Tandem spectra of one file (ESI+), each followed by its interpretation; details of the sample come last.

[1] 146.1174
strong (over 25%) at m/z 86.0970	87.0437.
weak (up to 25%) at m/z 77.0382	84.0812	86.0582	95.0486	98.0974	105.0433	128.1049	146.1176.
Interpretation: Composition C7H16NO2+; not identified further. Retention time: 0.3 min.
Peaks:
  77.0382 = C6H5+
  84.0812 = C5H10N+
  86.0582 = C4H8NO+
  86.0970 = C5H12N+
  87.0437 = C4H7O2+
  98.0974 = C6H12N+
  146.1176 = precursor

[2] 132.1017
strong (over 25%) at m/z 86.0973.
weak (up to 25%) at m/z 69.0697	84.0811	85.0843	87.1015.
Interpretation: Ion C6H14NO2+, likely [M+H]+ of C6H13NO2; structure open. Retention time: 0.4 min.
Structure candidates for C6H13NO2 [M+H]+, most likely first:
  Leucine, CC(C)CC(N)C(=O)O: 21%
  Isoleucine, CCC(C)C(N)C(=O)O: 7%
  N-Methylvaline, CNC(C(=O)O)C(C)C: 4%
  not listed: 68%
Peaks:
  69.0697 = C5H9+
  84.0811 = C5H10N+
  86.0973 = C5H12N+

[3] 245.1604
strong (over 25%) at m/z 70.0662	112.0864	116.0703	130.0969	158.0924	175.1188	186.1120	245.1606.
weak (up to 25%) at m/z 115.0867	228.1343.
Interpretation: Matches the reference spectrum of C4:0 N-Acyl Arginine. Formula C10H20N4O3, ion [M+H]+, structure CCCC(=O)NC(CCCN=C(N)N)C(=O)O. Retention time: 0.4 min.
Peaks:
  70.0662 = C4H8N+
  112.0864 = C5H10N3+
  115.0867 = C5H11N2O+
  116.0703 = C5H10NO2+
  130.0969 = C5H12N3O+
  158.0924 = C6H12N3O2+ (*C(CCCN=C(N)N)C(=O)O)
  175.1188 = C6H15N4O2+ (*NC(CCCN=C(N)N)C(=O)O)
  186.1120 = C9H16NO3+ (*CCCC(NC(=O)CCC)C(=O)O)
  228.1343 = C10H18N3O3+
  245.1606 = precursor

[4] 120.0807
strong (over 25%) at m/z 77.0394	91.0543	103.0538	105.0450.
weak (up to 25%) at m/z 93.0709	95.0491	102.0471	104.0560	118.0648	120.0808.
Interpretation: Composition C8H10N+; not identified further. May be an in-source fragment. Retention time: 0.5 min.
Peaks:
  77.0394 = C6H5+
  91.0543 = C7H7+
  93.0709 = C7H9+
  103.0538 = C8H7+
  120.0808 = precursor

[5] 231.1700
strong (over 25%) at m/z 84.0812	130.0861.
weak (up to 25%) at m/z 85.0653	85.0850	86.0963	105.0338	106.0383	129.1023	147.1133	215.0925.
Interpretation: Ion C11H23N2O3+, likely [M+H]+ of C11H22N2O3; structure open. Likely class: Carboxylic acids and derivatives. Retention time: 0.6 min.
Structure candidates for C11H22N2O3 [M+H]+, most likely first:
  6-amino-2-(3-methylbutanoylamino)hexanoic acid, CC(C)CC(=O)NC(CCCCN)C(=O)O: 12%
  Lys-C5:0, CCCCC(=O)NC(CCCCN)C(=O)O (in silico): 5%
  not listed: 83%
Peaks:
  84.0812 = C5H10N+
  85.0653 = C5H9O+
  86.0963 = C5H12N+
  105.0338 = C7H5O+
  129.1023 = C6H13N2O+
  130.0861 = C6H12NO2+
  147.1133 = C6H15N2O2+

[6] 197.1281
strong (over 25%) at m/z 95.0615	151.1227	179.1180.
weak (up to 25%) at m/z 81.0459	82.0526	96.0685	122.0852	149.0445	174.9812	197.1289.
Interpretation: Ion C10H17N2O2+, likely [M+H]+ of C10H16N2O2; structure open. Retention time: 0.7 min.
Structure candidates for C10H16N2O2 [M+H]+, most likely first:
  7-(1H-imidazol-2-yl)heptanoic acid, O=C(O)CCCCCCc1ncc[nH]1: 15%
  7-(1H-imidazol-5-yl)heptanoic acid, O=C(O)CCCCCCc1cnc[nH]1: 8%
  not listed: 77%
Peaks:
  81.0459 = C4H5N2+
  95.0615 = C5H7N2+
  151.1227 = C9H15N2+
  179.1180 = C10H15N2O+
  197.1289 = precursor

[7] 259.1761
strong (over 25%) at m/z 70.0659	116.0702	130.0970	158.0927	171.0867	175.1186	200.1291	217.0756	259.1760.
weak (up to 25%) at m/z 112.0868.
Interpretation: Ion C11H23N4O3+, likely [M+H]+ of C11H22N4O3; structure open. Likely class: Carboxylic acids and derivatives. Retention time: 0.9 min.
Peaks:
  70.0659 = C4H8N+
  112.0868 = C5H10N3+
  116.0702 = C5H10NO2+
  130.0970 = C5H12N3O+
  158.0927 = C6H12N3O2+
  171.0867 = C6H11N4O2+
  175.1186 = C6H15N4O2+
  200.1291 = C10H18NO3+
  259.1760 = precursor

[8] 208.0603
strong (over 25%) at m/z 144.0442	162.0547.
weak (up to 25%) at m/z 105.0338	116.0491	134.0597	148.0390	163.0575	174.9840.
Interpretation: Ion C10H10NO4+, likely [M+H]+ of C10H9NO4; structure open. Likely class: Indoles and derivatives. Retention time: 1.4 min.
Structure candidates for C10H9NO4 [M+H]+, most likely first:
  2-(7-hydroxy-2-oxo-1,3-dihydroindol-3-yl)acetic acid, O=C(O)CC1C(=O)Nc2c(O)cccc21: 14%
  2-(6-hydroxy-2-oxo-1,3-dihydroindol-3-yl)acetic acid, O=C(O)CC1C(=O)Nc2cc(O)ccc21: 5%
  2-(5-hydroxy-2-oxo-1,3-dihydroindol-3-yl)acetic acid, O=C(O)CC1C(=O)Nc2ccc(O)cc21 (in silico): 3%
  not listed: 78%
Peaks:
  116.0491 = C8H6N+
  134.0597 = C8H8NO+
  144.0442 = C9H6NO+
  148.0390 = C8H6NO2+
  162.0547 = C9H8NO2+

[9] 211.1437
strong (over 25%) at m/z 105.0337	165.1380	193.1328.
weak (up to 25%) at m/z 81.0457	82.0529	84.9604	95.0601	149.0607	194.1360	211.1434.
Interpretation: Ion C11H19N2O2+, likely [M+H]+ of C11H18N2O2; structure open. Likely class: Fatty Acyls. Retention time: 1.9 min.
Structure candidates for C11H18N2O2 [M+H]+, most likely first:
  8-(1H-imidazol-5-yl)octanoic acid, O=C(O)CCCCCCCc1cnc[nH]1: 44%
  not listed: 56%
Peaks:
  81.0457 = C4H5N2+
  95.0601 = C5H7N2+
  105.0337 = C7H5O+
  165.1380 = C10H17N2+
  193.1328 = C11H17N2O+

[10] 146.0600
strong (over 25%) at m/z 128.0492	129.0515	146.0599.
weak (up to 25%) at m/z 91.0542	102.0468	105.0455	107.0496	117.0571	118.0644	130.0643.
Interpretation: Composition C9H8NO+; not identified further. Likely class: Isoquinolines and derivatives. Retention time: 2.6 min.
Peaks:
  91.0542 = C7H7+
  107.0496 = C7H7O+
  118.0644 = C8H8N+
  128.0492 = C9H6N+
  146.0599 = precursor

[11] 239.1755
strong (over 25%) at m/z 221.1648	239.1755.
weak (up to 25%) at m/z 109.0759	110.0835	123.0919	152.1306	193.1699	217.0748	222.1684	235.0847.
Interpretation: Ion C13H23N2O2+, likely [M+H]+ of C13H22N2O2; structure open. Retention time: 3.1 min.
Peaks:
  109.0759 = C6H9N2+
  123.0919 = C7H11N2+
  193.1699 = C12H21N2+
  221.1648 = C13H21N2O+
  239.1755 = precursor

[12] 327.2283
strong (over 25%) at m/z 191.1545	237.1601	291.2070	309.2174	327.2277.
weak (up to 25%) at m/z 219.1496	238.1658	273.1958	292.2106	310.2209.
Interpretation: Ion C17H31N2O4+, likely [M+H]+ of C17H30N2O4; structure open. Retention time: 3.1 min.
Peaks:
  191.1545 = C12H19N2+
  237.1601 = C13H21N2O2+
  273.1958 = C17H25N2O+
  291.2070 = C17H27N2O2+
  309.2174 = C17H29N2O3+
  327.2277 = precursor

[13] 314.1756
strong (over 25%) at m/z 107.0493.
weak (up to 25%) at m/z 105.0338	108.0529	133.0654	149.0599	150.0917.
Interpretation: Composition C19H24NO3+; not identified further. Retention time: 3.2 min.
Peaks:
  105.0338 = C7H5O+
  107.0493 = C7H7O+
  133.0654 = C9H9O+
  149.0599 = C9H9O2+
  150.0917 = C9H12NO+

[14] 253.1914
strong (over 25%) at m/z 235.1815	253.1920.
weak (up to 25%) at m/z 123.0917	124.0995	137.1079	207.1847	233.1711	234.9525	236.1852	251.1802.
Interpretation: Formula only (level 4): C14H24N2O2, [M+H]+. Retention time: 3.4 min.
Peaks:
  137.1079 = C8H13N2+
  207.1847 = C13H23N2+
  235.1815 = C14H23N2O+
  253.1920 = precursor

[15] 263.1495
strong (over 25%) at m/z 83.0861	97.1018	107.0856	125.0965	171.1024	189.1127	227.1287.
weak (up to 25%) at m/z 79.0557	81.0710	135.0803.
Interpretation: Level 3: C12H22O6 | [M+H]+ | MG 9:1;O2 or isomer. The places of the oxygens and of any double bond are not determined. Belongs to monoacylglycerol. Retention time: 3.4 min.
Peaks:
  79.0557 = C6H7+
  81.0710 = C6H9+
  83.0861 = C6H11+
  97.1018 = C7H13+
  107.0856 = C8H11+
  125.0965 = C8H13O+
  135.0803 = C9H11O+
  171.1024 = C9H15O3+
  189.1127 = C9H17O4+
  227.1287 = C12H19O4+

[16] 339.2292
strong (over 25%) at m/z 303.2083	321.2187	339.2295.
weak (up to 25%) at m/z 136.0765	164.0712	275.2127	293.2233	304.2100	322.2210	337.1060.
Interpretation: Ion C18H31N2O4+, likely [M+H]+ of C18H30N2O4; structure open. Likely class: Fatty Acyls. Retention time: 3.6 min.
Peaks:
  136.0765 = C8H10NO+
  164.0712 = C9H10NO2+
  275.2127 = C17H27N2O+
  293.2233 = C17H29N2O2+
  303.2083 = C18H27N2O2+
  321.2187 = C18H29N2O3+
  339.2295 = precursor

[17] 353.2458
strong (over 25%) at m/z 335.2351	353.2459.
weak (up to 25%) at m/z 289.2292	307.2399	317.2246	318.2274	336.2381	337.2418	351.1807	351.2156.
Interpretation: Ion C19H33N2O4+, likely [M+H]+ of C19H32N2O4; structure open. Likely class: Fatty Acyls. Retention time: 3.8 min.
Peaks:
  289.2292 = C18H29N2O+
  317.2246 = C19H29N2O2+
  335.2351 = C19H31N2O3+
  353.2459 = precursor

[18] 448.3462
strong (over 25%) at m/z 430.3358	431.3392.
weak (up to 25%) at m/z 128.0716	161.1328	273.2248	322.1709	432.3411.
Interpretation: Composition C27H46NO4+; not identified further. Likely class: Steroids and steroid derivatives. Retention time: 4.1 min.
Peaks:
  128.0716 = C6H10NO2+
  430.3358 = C27H44NO3+

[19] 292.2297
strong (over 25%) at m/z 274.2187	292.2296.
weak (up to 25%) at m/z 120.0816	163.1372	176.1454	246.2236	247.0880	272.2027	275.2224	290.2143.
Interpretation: Ion C18H30NO2+, likely [M+H]+ of C18H29NO2; structure open. Retention time: 4.2 min.
Peaks:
  120.0816 = C8H10N+
  176.1454 = C12H18N+
  246.2236 = C17H28N+
  274.2187 = C18H28NO+
  292.2296 = precursor

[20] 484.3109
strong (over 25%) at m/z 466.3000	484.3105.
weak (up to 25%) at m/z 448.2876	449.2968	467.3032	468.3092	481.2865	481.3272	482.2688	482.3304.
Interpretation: Composition C26H46NO5S+; not identified further. Likely class: Steroids and steroid derivatives. Retention time: 4.3 min.
Peaks:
  448.2876 = C26H42NO3S+
  466.3000 = C26H44NO4S+
  484.3105 = precursor

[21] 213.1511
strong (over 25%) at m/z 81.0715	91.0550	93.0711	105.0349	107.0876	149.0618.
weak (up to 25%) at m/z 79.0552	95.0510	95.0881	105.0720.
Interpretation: Composition C12H21O3+; not identified further. Retention time: 4.6 min.
Peaks:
  79.0552 = C6H7+
  81.0715 = C6H9+
  91.0550 = C7H7+
  93.0711 = C7H9+
  95.0510 = C6H7O+
  105.0349 = C7H5O+

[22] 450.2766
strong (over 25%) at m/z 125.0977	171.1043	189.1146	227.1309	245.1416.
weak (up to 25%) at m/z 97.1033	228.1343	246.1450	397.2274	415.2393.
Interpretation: Composition C21H40NO9+; not identified further. Retention time: 4.8 min.
Peaks:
  125.0977 = C8H13O+

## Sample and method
Organism: Homo sapiens
MS platform: impact
Method: C18 RP-UHPLC, positive mode, Bruker Maxis Impact
Material: Stool
Title: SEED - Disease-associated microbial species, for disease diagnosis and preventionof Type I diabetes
